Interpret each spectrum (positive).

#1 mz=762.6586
465.393 100 C29H53O4+
489.393 89 C31H53O4+
575.502 59 C37H67O4+
467.408 45 C29H55O4+
463.378 34 C29H51O4+
135.117 33 C10H15+
573.486 32 C37H65O4+
95.085 28 C7H11+
601.517 22 C39H69O4+
109.101 21 C8H13+
517.424 18 C33H57O4+
491.409 17 C31H55O4+
547.471 16 C35H63O4+
263.236 15 C18H31O+
121.101 13 C9H13+
123.117 12 C9H15+
545.455 11 C35H61O4+
93.069 10 C7H9+
107.085 10 C8H11+
261.221 10 C18H29O+
155.143 10 C10H19O+
239.236 8 C16H31O+
137.132 8 C10H17+
163.148 8 C12H19+
127.111 8 C8H15O+
149.132 7 C11H17+
184.073 6
337.273 6 C21H37O3+
Best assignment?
Level 3: TG 44:3 | C47H84O6 | [M+NH4]+. Retention 25.6 min.

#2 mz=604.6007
264.268 100 C18H34N+
236.237 64 C16H30N+
282.279 20 C18H36NO+
252.268 12 C17H34N+
254.247 12 C16H32NO+
224.237 7 C15H30N+
250.252 7 C17H32N+
586.591 7 C40H76NO+
604.603 5 C40H78NO2+ (precursor)
340.357 2
Identity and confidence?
Cer 40:1;O2, C40H79NO3, [M+H-H2O]+; ceramide by its class-specific fragments. Retention 24.7 min.

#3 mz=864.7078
337.273 100 C21H37O3+
95.085 74 C7H11+
519.440 62 C33H59O4+
109.101 58 C8H13+
543.440 56 C35H59O4+
133.101 56 C10H13+
119.085 52 C9H11+
121.101 52 C9H13+
91.054 50 C7H7+
123.117 46 C9H15+
189.163 44 C14H21+
203.179 42 C15H23+
623.503 39 C41H67O4+
93.069 37 C7H9+
567.440 37 C37H59O4+
147.117 35 C11H15+
107.085 35 C8H11+
105.070 34 C8H9+
135.117 32 C10H15+
131.085 31 C10H11+
161.132 29 C12H17+
263.237 27 C18H31O+
117.070 23 C9H9+
163.148 22 C12H19+
145.101 22 C11H13+
317.208 22
175.148 19 C13H19+
149.132 19 C11H17+
Which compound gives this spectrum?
Lipid: TG 52:8 (C55H90O6, [M+NH4]+). Retention 25.8 min.

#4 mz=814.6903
517.425 100 C33H57O4+
519.440 94 C33H59O4+
599.503 48 C39H67O4+
184.073 47
597.487 43 C39H65O4+
95.085 40 C7H11+
573.487 36 C37H65O4+
337.273 36 C21H37O3+
109.101 32 C8H13+
121.101 29 C9H13+
163.148 28 C12H19+
263.237 25 C18H31O+
123.117 22 C9H15+
135.117 21 C10H15+
107.085 19 C8H11+
93.070 19 C7H9+
543.440 15 C35H59O4+
257.211 15 C15H29O3+
261.221 14 C18H29O+
243.211 14 C18H27+
133.101 13 C10H13+
183.174 13 C12H23O+
149.132 12 C11H17+
161.132 12 C12H17+
147.117 11 C11H15+
311.257 10 C19H35O3+
189.164 10 C14H21+
119.085 9 C9H11+
What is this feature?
[M+NH4]+ of TG 48:5, C51H88O6 (rule-based lipid annotation). Sum composition; the individual chains are not resolved. Retention 25.8 min.

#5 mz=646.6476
264.268 100 C18H34N+
282.279 21 C18H36NO+
252.268 13 C17H34N+
278.284 3
292.299 3
382.403 3
What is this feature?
[M+H-H2O]+ of Cer 18:1;O2/25:0, C43H85NO3 (rule-based lipid annotation). Retention 25.8 min.

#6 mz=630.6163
264.268 100 C18H34N+
282.279 22 C18H36NO+
252.269 13 C17H34N+
265.272 6
612.608 3
Which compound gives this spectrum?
The ion is C42H80NO2+. Likely class: Sphingolipids. Retention 24.4 min.

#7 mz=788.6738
491.409 100 C31H55O4+
599.503 43 C39H67O4+
263.236 15 C18H31O+
95.085 14 C7H11+
155.143 10 C10H19O+
109.101 7 C8H13+
184.073 7
123.117 6 C9H15+
137.132 5 C10H17+
121.101 5 C9H13+
245.226 5 C18H29+
135.117 5 C10H15+
337.273 4
161.132 3
93.069 3
163.148 3
149.132 3
107.085 3
229.180 3
175.148 3
133.101 3
147.117 3
517.424 2
573.486 2
489.394 2
What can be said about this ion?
Lipid: TG 46:4 (C49H86O6, [M+NH4]+). Sum composition; the individual chains are not resolved. Retention 25.6 min.

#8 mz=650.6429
650.646 100 C42H84NO3+ (precursor)
632.633 36 C42H82NO2+
300.289 28 C18H38NO2+
282.278 25 C18H36NO+
264.268 20 C18H34N+
368.389 8 C24H50NO+
95.085 7 C7H11+
284.295 5 C18H38NO+
109.101 5 C8H13+
538.287 4
184.072 4
123.117 4 C9H15+
121.101 3 C9H13+
614.617 3
123.079 3 C8H11O+
171.035 3
265.250 2
268.149 2
272.269 2
193.966 2
591.461 2
216.866 2
153.156 2
645.806 2
412.360 2
292.112 2
335.000 2
493.510 2
What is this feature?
Fragments are those of a ceramide. Mass fits Cer 18:1;O2/24:0, C42H83NO3, as [M+H]+. Retention 25.2 min.

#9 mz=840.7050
599.503 100 C39H67O4+
543.440 79 C35H59O4+
337.273 56 C21H37O3+
545.455 45 C35H61O4+
95.085 38 C7H11+
123.117 30 C9H15+
109.101 29 C8H13+
263.237 28 C18H31O+
121.101 28 C9H13+
189.164 26 C14H21+
133.101 21 C10H13+
135.117 21 C10H15+
107.085 20 C8H11+
600.506 19
93.070 19 C7H9+
119.085 16 C9H11+
161.132 16 C12H17+
149.132 15 C11H17+
147.117 14 C11H15+
597.486 14 C39H65O4+
163.148 13 C12H19+
544.443 13
261.221 11 C18H29O+
175.148 10 C13H19+
91.054 10 C7H7+
105.070 9 C8H9+
595.471 9 C39H63O4+
245.226 9 C18H29+
What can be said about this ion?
[M+NH4]+ of TG 50:6, C53H90O6 (rule-based lipid annotation). Retention 25.9 min.

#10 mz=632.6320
264.268 100 C18H34N+
282.279 21 C18H36NO+
252.268 13 C17H34N+
265.271 6
368.388 3
Annotation?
Lipid: Cer 18:1;O2/24:0 (C42H83NO3, [M+H-H2O]+). Retention 25.3 min.

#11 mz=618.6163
264.268 100 C18H34N+
282.279 24 C18H36NO+
252.269 14 C17H34N+
265.272 13
250.253 9 C17H32N+
283.282 3
354.373 3
Identity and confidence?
The ion is C41H80NO2+. Likely class: Sphingolipids. Retention 24.9 min.

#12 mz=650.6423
264.268 100 C18H34N+
650.645 22 C42H84NO3+ (precursor)
282.279 18 C18H36NO+
300.291 8
500.159 7
531.311 7
468.151 7
388.333 6
269.316 6
114.937 6
188.976 6
Which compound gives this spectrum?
Cer 18:1;O2/24:0, C42H83NO3, [M+H]+; ceramide by its class-specific fragments. Retention 25.4 min.

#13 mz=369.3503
369.351 100 C27H45+ (precursor)
161.132 12 C12H17+
147.117 10 C11H15+
135.117 9 C10H15+
175.148 7 C13H19+
149.132 6 C11H17+
243.210 5 C18H27+
109.101 5 C8H13+
257.226 5 C19H29+
259.241 5 C19H31+
95.085 5 C7H11+
215.179 4 C16H23+
189.163 4 C14H21+
203.179 4 C15H23+
327.077 4
233.226 4 C17H29+
287.272 3 C21H35+
123.117 3 C9H15+
163.148 3 C12H19+
273.257 3 C20H33+
229.194 3 C17H25+
201.163 3 C15H21+
219.210 2 C16H27+
247.241 2 C18H31+
121.101 2 C9H13+
217.195 2 C16H25+
111.116 2 C8H15+
205.195 2 C15H25+
Best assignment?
The ion is C27H45+. Likely class: Steroids and steroid derivatives. May be an in-source fragment. Retention 25.6 min.

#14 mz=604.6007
586.559 100
264.267 37 C18H34N+
236.248 23
574.605 12
587.324 6
282.280 4
340.352 2
250.303 2
Which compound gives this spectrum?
Fragments are those of a ceramide. Mass fits Cer 18:1;O2/22:0, C40H79NO3, as [M+H-H2O]+. Retention 24.7 min.

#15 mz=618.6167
264.268 100 C18H34N+
250.253 23 C17H32N+
282.279 20 C18H36NO+
252.268 12 C17H34N+
268.263 4 C17H34NO+
236.237 3
618.623 3 C41H80NO2+ (precursor)
600.606 3
238.253 3
354.372 2
Best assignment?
Cer 18:1;O2/23:0, C41H81NO3, [M+H-H2O]+; ceramide by its class-specific fragments. Double-bond positions are not determined. Retention 25.1 min.

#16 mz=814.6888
517.425 100 C33H57O4+
184.073 54
519.440 48 C33H59O4+
597.487 35 C39H65O4+
599.503 32 C39H67O4+
95.085 27 C7H11+
518.428 21
109.101 20 C8H13+
263.237 19 C18H31O+
121.101 18 C9H13+
163.148 14 C12H19+
261.221 14 C18H29O+
123.117 12 C9H15+
135.117 12 C10H15+
520.443 11
337.273 10 C21H37O3+
93.070 10 C7H9+
107.085 9 C8H11+
598.490 9
600.506 9
149.132 8 C11H17+
183.174 8 C12H23O+
161.132 7 C12H17+
133.101 7 C10H13+
339.288 7 C21H39O3+
147.117 7 C11H15+
245.226 6 C18H29+
175.148 6 C13H19+
Which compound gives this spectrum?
Lipid: TG 48:5 (C51H88O6, [M+NH4]+). Sum composition; the individual chains are not resolved. Retention 25.7 min.

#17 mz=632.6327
264.268 100 C18H34N+
278.284 25 C19H36N+
282.279 20 C18H36NO+
252.268 13 C17H34N+
265.272 5
296.294 5 C19H38NO+
250.253 4 C17H32N+
632.634 3 C42H82NO2+ (precursor)
614.622 3
266.284 3
368.388 3
Annotation?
The ion is C42H82NO2+. Likely class: Sphingolipids. Retention 25.2 min.

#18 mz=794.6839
264.268 100 C18H34N+
252.268 12 C17H34N+
282.279 12 C18H36NO+
265.271 9
616.639 5 C42H82NO+
632.634 3
368.388 3
614.623 2
Which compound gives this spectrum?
C48H92NO7+; most likely C48H93NO8 as [M+H-H2O]+. No structure assigned. Likely class: Sphingolipids. Retention 24.5 min.

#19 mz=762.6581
465.393 100 C29H53O4+
463.378 46 C29H51O4+
491.409 46 C31H55O4+
573.486 36 C37H65O4+
601.518 35 C39H69O4+
95.085 19 C7H11+
466.396 17
263.236 15 C18H31O+
109.101 14 C8H13+
127.111 11 C8H15O+
121.101 11 C9H13+
519.440 11 C33H59O4+
155.143 11 C10H19O+
545.455 10 C35H61O4+
135.117 10 C10H15+
602.521 9
123.117 8 C9H15+
492.412 8
464.380 8
237.221 8 C16H29O+
574.490 7
265.252 7 C18H33O+
137.132 7 C10H17+
149.132 6 C11H17+
97.101 5 C7H13+
245.226 5 C18H29+
163.148 4 C12H19+
107.085 4
Identity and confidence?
Lipid: TG 44:3 (C47H84O6, [M+NH4]+). Only the total of carbons and double bonds is known. Retention 25.5 min.

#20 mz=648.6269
264.268 100 C18H34N+
648.625 86 C42H82NO3+ (precursor)
282.278 44 C18H36NO+
280.262 23 C18H34NO+
630.617 18 C42H80NO2+
298.272 17 C18H36NO2+
252.268 13 C17H34N+
300.288 11 C18H38NO2+
263.234 9
184.072 9
437.858 8
547.760 8
426.178 8
643.089 7
160.970 7
295.798 6
90.972 6
477.965 6
124.901 6
227.011 6
115.131 6
99.980 6
90.929 6
257.074 6
Best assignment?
Lipid: Cer 18:1;O2/24:1 (C42H81NO3, [M+H]+). Retention 24.5 min.

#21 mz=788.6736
601.518 100 C39H69O4+
491.409 73 C31H55O4+
489.394 66 C31H53O4+
184.073 34
135.117 26 C10H15+
95.085 24 C7H11+
493.425 17 C31H57O4+
109.101 17 C8H13+
263.237 16 C18H31O+
265.252 16 C18H33O+
121.101 14 C9H13+
547.472 12 C35H63O4+
123.117 11 C9H15+
573.486 10 C37H65O4+
602.522 10
107.085 9 C8H11+
163.148 9 C12H19+
93.070 9 C7H9+
149.132 9 C11H17+
337.273 8 C21H37O3+
97.101 7 C7H13+
339.289 6 C21H39O3+
515.409 6 C33H55O4+
492.412 6
517.424 6 C33H57O4+
137.132 6 C10H17+
490.397 6
245.226 5 C18H29+
Identity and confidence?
[M+NH4]+ of TG 46:4, C49H86O6 (rule-based lipid annotation). Retention 25.8 min.

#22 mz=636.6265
636.633 100 C41H82NO3+ (precursor)
264.268 51 C18H34N+
282.279 33 C18H36NO+
300.290 32 C18H38NO2+
309.278 27 C20H37O2+
310.309 23 C20H40NO+
283.262 19 C18H35O2+
618.619 16 C41H80NO2+
109.101 8 C8H13+
95.085 8 C7H11+
252.270 7
250.253 7 C17H32N+
184.072 7
121.101 6 C9H13+
332.713 6
484.022 6
493.898 5
309.183 5
193.915 5
93.977 5
368.344 5
342.683 5
383.023 5
160.892 5
231.904 4
Which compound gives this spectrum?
Lipid: Cer 18:1;O2/23:0 (C41H81NO3, [M+H]+). Retention 24.9 min.

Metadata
Sample origin: Homo sapiens
Acquired on: LTQ Velos ETD
Material: blood plasma
Method: LC-MS/MS lipidomics, positive mode
Title: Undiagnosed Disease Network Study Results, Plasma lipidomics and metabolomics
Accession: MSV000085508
